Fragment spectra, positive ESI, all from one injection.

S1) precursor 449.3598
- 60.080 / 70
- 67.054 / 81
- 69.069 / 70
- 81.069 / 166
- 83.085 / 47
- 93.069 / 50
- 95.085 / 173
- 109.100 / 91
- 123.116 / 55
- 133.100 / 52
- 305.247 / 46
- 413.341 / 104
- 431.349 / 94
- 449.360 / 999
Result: The ion is C28H49O4+. Elutes at 14.3 min.
Peaks:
  449.360 = C28H49O4+ precursor
  431.349 = C28H47O3+ (loss of H2O)
  133.100 = C10H13+
  123.116 = C9H15+
  109.100 = C8H13+
  95.085 = C7H11+
  93.069 = C7H9+
  83.085 = C6H11+
  81.069 = C6H9+
  69.069 = C5H9+
  67.054 = C5H7+

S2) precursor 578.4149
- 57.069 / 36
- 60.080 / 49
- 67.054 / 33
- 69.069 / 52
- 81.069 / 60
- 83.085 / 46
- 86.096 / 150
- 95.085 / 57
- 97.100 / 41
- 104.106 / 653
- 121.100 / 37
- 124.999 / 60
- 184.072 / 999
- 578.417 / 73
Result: LPC 22:1, C30H60NO7P, [M+H]+; lysophosphatidylcholine by its class-specific fragments. Elutes at 14.3 min.
Peaks:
  578.417 = C30H61NO7P+ precursor
  184.072 = C5H15NO4P+
  124.999 = C2H6O4P+
  104.106 = C5H14NO+
  97.100 = C7H13+
  95.085 = C7H11+
  86.096 = C5H12N+
  83.085 = C6H11+
  81.069 = C6H9+
  69.069 = C5H9+
  60.080 = C3H10N+

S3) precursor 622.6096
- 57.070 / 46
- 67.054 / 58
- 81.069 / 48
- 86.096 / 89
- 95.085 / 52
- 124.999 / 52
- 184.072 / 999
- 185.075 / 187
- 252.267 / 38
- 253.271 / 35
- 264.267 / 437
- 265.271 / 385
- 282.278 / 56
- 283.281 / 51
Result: Head-group and chain ions give ceramide: Cer 18:1;O2/22:0, C40H79NO3, [M+H]+. Elutes at 14.3 min.
Peaks:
  264.267 = C18H34N+
  95.085 = C7H11+
  81.069 = C6H9+
  67.054 = C5H7+
  57.070 = C4H9+

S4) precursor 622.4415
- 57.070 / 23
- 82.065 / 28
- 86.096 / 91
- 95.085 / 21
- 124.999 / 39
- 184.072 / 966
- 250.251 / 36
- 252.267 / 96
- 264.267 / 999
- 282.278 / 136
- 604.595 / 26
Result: phosphatidylcholine; PC 24:0; C32H64NO8P; [M+H]+. Sum composition; the individual chains are not resolved. Elutes at 14.3 min.
Peaks:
  282.278 = C18H36NO+
  264.267 = C18H34N+
  252.267 = C17H34N+
  184.072 = C5H15NO4P+
  86.096 = C5H12N+

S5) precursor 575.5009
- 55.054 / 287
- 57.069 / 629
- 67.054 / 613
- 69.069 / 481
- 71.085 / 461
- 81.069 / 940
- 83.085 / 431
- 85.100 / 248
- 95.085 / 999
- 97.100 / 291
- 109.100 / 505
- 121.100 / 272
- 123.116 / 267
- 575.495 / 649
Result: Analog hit: DG 34:1 | [M+H-H2O]+ | delta -2.0157 | -H2. (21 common, 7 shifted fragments) That gives C37H67O4+. The formula is firmer than the structure. Elutes at 14.3 min.
Peaks:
  575.495 = C37H67O4+ precursor
  123.116 = C9H15+
  121.100 = C9H13+
  109.100 = C8H13+
  97.100 = C7H13+
  95.085 = C7H11+
  85.100 = C6H13+
  83.085 = C6H11+
  81.069 = C6H9+
  71.085 = C5H11+
  69.069 = C5H9+
  67.054 = C5H7+
  57.069 = C4H9+
  55.054 = C4H7+

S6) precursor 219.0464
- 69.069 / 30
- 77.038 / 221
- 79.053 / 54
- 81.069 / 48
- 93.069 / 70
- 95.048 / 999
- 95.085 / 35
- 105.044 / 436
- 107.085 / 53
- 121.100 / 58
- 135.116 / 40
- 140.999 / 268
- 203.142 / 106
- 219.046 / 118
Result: The ion is C12H11O2S+. Elutes at 14.3 min.
Peaks:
  219.046 = C12H11O2S+ precursor
  140.999 = C6H5O2S+ (loss of C6H6)
  95.048 = C6H7O+
  79.053 = C6H7+
  77.038 = C6H5+

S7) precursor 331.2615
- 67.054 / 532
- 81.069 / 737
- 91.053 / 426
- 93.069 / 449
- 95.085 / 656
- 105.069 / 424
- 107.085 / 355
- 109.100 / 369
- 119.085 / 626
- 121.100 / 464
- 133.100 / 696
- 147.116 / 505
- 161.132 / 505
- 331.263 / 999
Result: FA 20:5 ethyl ester, C22H34O2, [M+H]+ (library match). Elutes at 14.4 min.
Peaks:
  331.263 = C22H35O2+ precursor
  161.132 = C12H17+
  147.116 = C11H15+
  133.100 = C10H13+
  121.100 = C9H13+
  119.085 = C9H11+
  109.100 = C8H13+
  107.085 = C8H11+
  105.069 = C8H9+
  95.085 = C7H11+
  93.069 = C7H9+
  91.053 = C7H7+
  81.069 = C6H9+
  67.054 = C5H7+

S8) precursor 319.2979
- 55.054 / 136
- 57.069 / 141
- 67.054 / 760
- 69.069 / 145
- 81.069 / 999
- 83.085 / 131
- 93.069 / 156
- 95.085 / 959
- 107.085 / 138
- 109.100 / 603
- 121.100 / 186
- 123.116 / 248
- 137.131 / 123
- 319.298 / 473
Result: The ion is C22H39O+. Class: Fatty Acyls. Elutes at 14.4 min.
Peaks:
  319.298 = C22H39O+ precursor
  137.131 = C10H17+
  123.116 = C9H15+
  121.100 = C9H13+
  109.100 = C8H13+
  107.085 = C8H11+
  95.085 = C7H11+
  93.069 = C7H9+
  83.085 = C6H11+
  81.069 = C6H9+
  69.069 = C5H9+
  67.054 = C5H7+
  57.069 = C4H9+
  55.054 = C4H7+

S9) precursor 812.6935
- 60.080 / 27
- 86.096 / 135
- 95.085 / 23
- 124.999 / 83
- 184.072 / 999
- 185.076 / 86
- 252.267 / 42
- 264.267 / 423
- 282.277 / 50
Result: Head-group and chain ions give hexosylceramide: HexCer 18:1;O2/24:0, C48H93NO8, [M+H]+. Elutes at 14.4 min.
Peaks:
  282.277 = C18H36NO+
  264.267 = C18H34N+
  252.267 = C17H34N+

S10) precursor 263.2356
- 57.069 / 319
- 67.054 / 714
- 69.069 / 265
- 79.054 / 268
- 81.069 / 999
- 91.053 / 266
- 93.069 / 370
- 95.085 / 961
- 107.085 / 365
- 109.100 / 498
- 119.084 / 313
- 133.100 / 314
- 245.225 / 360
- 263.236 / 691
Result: The ion is C18H31O+. Possibly formed in the source. Elutes at 14.4 min.
Peaks:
  263.236 = C18H31O+ precursor
  245.225 = C18H29+ (loss of H2O)
  133.100 = C10H13+
  119.084 = C9H11+
  109.100 = C8H13+
  107.085 = C8H11+
  95.085 = C7H11+
  93.069 = C7H9+
  91.053 = C7H7+
  81.069 = C6H9+
  79.054 = C6H7+
  69.069 = C5H9+
  67.054 = C5H7+
  57.069 = C4H9+

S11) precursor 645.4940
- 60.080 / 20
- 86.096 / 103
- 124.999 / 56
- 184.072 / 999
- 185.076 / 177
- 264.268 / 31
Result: SM 30:2;O2, C35H69N2O6P, [M+H]+; sphingomyelin by its class-specific fragments. Elutes at 14.4 min.
Peaks:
  184.072 = C5H15NO4P+
  124.999 = C2H6O4P+
  86.096 = C5H12N+

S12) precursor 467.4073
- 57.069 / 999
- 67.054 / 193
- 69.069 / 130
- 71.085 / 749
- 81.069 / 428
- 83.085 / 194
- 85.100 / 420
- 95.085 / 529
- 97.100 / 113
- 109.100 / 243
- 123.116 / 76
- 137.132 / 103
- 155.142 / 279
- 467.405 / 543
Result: Best ion formula, uncertain: C29H55O4+. Elutes at 14.4 min.
Peaks:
  467.405 = C29H55O4+ precursor
  155.142 = C10H19O+
  137.132 = C10H17+
  123.116 = C9H15+
  109.100 = C8H13+
  97.100 = C7H13+
  95.085 = C7H11+
  85.100 = C6H13+
  83.085 = C6H11+
  81.069 = C6H9+
  71.085 = C5H11+
  69.069 = C5H9+
  67.054 = C5H7+
  57.069 = C4H9+

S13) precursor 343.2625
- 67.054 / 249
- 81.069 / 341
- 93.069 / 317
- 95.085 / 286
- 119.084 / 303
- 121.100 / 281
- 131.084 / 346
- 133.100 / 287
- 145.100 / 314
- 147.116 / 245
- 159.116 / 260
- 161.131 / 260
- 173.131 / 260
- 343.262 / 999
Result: The ion is C23H35O2+. Class: Fatty Acyls. Elutes at 14.4 min.
Peaks:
  343.262 = C23H35O2+ precursor
  173.131 = C13H17+
  161.131 = C12H17+
  159.116 = C12H15+
  147.116 = C11H15+
  145.100 = C11H13+
  133.100 = C10H13+
  131.084 = C10H11+
  121.100 = C9H13+
  119.084 = C9H11+
  95.085 = C7H11+
  93.069 = C7H9+
  81.069 = C6H9+
  67.054 = C5H7+

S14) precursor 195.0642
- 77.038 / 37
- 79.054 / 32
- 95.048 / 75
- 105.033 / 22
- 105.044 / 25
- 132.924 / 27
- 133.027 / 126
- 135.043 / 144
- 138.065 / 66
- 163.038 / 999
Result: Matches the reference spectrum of Dimethyl phthalate. Formula C10H10O4, ion [M+H]+, structure COC(=O)c1ccccc1C(=O)OC. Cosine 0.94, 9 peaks. Elutes at 14.4 min.
Peaks:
  163.038 = C9H7O3+ (loss of CH4O)
  135.043 = C8H7O2+ (piece *c1ccccc1C(=O)OC)
  133.027 = C8H5O2+ (loss of C2H6O2)
  105.033 = C7H5O+ benzoyl
  95.048 = C6H7O+
  79.054 = C6H7+
  77.038 = C6H5+ phenyl

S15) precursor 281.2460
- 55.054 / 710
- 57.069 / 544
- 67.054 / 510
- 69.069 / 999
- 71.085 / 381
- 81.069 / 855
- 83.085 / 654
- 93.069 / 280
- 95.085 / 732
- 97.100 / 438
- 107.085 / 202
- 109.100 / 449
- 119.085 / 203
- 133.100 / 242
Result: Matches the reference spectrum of FA 18:2: C18H32O2, ion [M+H]+. The chain is known only by its carbons and double bonds. Elutes at 14.5 min.
Peaks:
  133.100 = C10H13+
  119.085 = C9H11+
  109.100 = C8H13+
  107.085 = C8H11+
  97.100 = C7H13+
  95.085 = C7H11+
  93.069 = C7H9+
  83.085 = C6H11+
  81.069 = C6H9+
  71.085 = C5H11+
  69.069 = C5H9+
  67.054 = C5H7+
  57.069 = C4H9+
  55.054 = C4H7+

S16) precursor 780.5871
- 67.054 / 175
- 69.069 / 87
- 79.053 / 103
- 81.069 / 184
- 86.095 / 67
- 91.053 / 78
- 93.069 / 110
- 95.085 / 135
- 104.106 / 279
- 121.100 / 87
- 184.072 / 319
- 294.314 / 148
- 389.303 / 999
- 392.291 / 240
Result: The ion is C45H83NO7P+. Elutes at 14.5 min.
Peaks:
  389.303 = C25H41O3+
  294.314 = C20H40N+
  184.072 = C5H15NO4P+
  121.100 = C9H13+
  104.106 = C5H14NO+
  95.085 = C7H11+
  93.069 = C7H9+
  91.053 = C7H7+
  86.095 = C5H12N+
  81.069 = C6H9+
  79.053 = C6H7+
  69.069 = C5H9+
  67.054 = C5H7+

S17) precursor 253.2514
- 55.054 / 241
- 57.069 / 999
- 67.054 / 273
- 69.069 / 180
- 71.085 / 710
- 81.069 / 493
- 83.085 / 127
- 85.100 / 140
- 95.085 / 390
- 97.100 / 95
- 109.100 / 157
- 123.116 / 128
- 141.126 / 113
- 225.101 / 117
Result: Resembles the [M+H-H2O]+ spectrum of stearic acid (CCCCCCCCCCCCCCCCCC(=O)O, m/z 267.2682); the precursor differs by -CH2. 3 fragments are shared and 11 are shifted. That gives C17H33O+. The scaffold is a hypothesis. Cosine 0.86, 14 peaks. Elutes at 14.5 min.
Peaks:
  123.116 = C9H15+
  109.100 = C8H13+
  97.100 = C7H13+
  95.085 = C7H11+
  85.100 = C6H13+
  83.085 = C6H11+
  81.069 = C6H9+
  71.085 = C5H11+
  69.069 = C5H9+
  67.054 = C5H7+
  57.069 = C4H9+
  55.054 = C4H7+

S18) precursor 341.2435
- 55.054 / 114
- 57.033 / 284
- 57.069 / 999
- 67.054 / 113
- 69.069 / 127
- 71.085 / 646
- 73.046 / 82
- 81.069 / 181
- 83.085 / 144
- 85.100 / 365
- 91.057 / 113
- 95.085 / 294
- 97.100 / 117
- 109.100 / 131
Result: The ion is C21H34NaO2+. Another ion of the same compound would help confirm this. Elutes at 14.5 min.
Peaks:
  109.100 = C8H13+
  97.100 = C7H13+
  95.085 = C7H11+
  85.100 = C6H13+
  83.085 = C6H11+
  81.069 = C6H9+
  71.085 = C5H11+
  69.069 = C5H9+
  67.054 = C5H7+
  57.069 = C4H9+
  57.033 = C3H5O+
  55.054 = C4H7+

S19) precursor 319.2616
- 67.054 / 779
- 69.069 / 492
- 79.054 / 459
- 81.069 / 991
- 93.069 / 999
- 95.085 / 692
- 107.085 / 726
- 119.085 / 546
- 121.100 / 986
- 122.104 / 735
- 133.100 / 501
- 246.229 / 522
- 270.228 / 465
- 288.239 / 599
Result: The ion is C21H35O2+. Elutes at 14.5 min.
Peaks:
  133.100 = C10H13+
  121.100 = C9H13+
  119.085 = C9H11+
  107.085 = C8H11+
  95.085 = C7H11+
  93.069 = C7H9+
  81.069 = C6H9+
  79.054 = C6H7+
  69.069 = C5H9+
  67.054 = C5H7+
Chance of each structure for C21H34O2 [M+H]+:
  0.07 5alpha-pregnan-20beta-ol-3-one, CC(O)C1CCC2C3CCC4CC(=O)CCC4(C)C3CCC12C
  0.05 Methasterone, CC1CC2(C)C(CCC3C2CCC2(C)C3CCC2(C)O)CC1=O
  0.88 something else

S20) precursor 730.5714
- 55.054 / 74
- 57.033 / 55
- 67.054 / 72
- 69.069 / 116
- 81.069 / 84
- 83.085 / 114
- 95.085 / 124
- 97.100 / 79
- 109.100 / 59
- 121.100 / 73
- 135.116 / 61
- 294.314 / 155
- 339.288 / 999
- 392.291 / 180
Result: The ion is C41H81NO7P+. Elutes at 14.5 min.
Peaks:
  339.288 = C21H39O3+
  294.314 = C20H40N+
  135.116 = C10H15+
  121.100 = C9H13+
  109.100 = C8H13+
  97.100 = C7H13+
  95.085 = C7H11+
  83.085 = C6H11+
  81.069 = C6H9+
  69.069 = C5H9+
  67.054 = C5H7+
  57.033 = C3H5O+
  55.054 = C4H7+

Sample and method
Organism: Homo sapiens
Mass spectrometer: Orbitrap Fusion Lumos
Study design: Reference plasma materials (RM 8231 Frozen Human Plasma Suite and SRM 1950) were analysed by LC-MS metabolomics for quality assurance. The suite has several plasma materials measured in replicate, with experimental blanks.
Extract: cold ethanol protein precipitation
Material: plasma (NIST SRM 1950)
Method: C18 HSS T3, positive mode
Project: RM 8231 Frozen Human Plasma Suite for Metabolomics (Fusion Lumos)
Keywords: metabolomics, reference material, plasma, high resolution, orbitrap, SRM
